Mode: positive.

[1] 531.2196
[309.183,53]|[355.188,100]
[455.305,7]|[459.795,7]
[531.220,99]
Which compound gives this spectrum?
Ion formula C26H36NaO10+; adduct and structure open. Observed at 313 s.
Assigned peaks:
309.183 = C19H26NaO2+
355.188 = C20H28NaO4+
531.220 = C26H36NaO10+ (precursor)

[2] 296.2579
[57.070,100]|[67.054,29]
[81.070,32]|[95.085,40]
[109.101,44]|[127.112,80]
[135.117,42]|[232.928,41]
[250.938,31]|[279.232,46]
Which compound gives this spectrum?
Tentative composition C18H34NO2+. Observed at 373 s.
Assigned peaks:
57.070 = C4H9+
67.054 = C5H7+
81.070 = C6H9+
95.085 = C7H11+
109.101 = C8H13+
127.112 = C8H15O+
135.117 = C10H15+
279.232 = C18H31O2+ (loss of NH3)

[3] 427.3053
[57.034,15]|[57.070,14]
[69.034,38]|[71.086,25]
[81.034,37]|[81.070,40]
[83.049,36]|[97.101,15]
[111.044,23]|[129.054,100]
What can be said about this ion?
Ion formula C24H43O6+; adduct and structure open. Class: Fatty Acyls. Observed at 384 s.
Assigned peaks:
57.034 = C3H5O+
57.070 = C4H9+
69.034 = C4H5O+
71.086 = C5H11+
81.034 = C5H5O+
81.070 = C6H9+
83.049 = C5H7O+
97.101 = C7H13+
111.044 = C6H7O2+
129.054 = C6H9O3+
Ranked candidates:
CCCCCC=CCC=CCCCCCCCC(=O)OC(CO)C1OCC(O)C1O as [M+H]+: 9%
CCCCCCC(O)CC=CCCCCCCCC(=O)OC(CO)C1OCC(O)C1O as [M+H-H2O]+: 4%
other: 87%

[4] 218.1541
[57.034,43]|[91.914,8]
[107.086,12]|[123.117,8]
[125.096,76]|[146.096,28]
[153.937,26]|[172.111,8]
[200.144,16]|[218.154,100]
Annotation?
Ion C14H20NO+, likely [M+H]+ of C14H19NO; structure open. Observed at 338 s.
Assigned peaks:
57.034 = C3H5O+
107.086 = C8H11+
123.117 = C9H15+ (loss of C5H5NO)
125.096 = C8H13O+ (loss of C6H7N)
146.096 = C10H12N+ (loss of C4H8O)
172.111 = C12H14N+ (loss of C2H6O)
200.144 = C14H18N+ (loss of H2O)
218.154 = C14H20NO+ (precursor)

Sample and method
Sample origin: Homo sapiens
MS platform: Q Exactive
Study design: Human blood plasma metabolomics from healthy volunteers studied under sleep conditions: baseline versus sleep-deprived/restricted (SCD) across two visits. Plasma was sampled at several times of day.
Material: blood plasma
Extract: methanol-water (4:1)
Clinical group: sleep deprivation
Method: C18 positive mode Q Exactive
Sampling clock time: 5:20
Time: Visit1
Project: ONR Primary - Human-Plasma
Keywords: GNPS, metabolomics, sleep, humans
Accession: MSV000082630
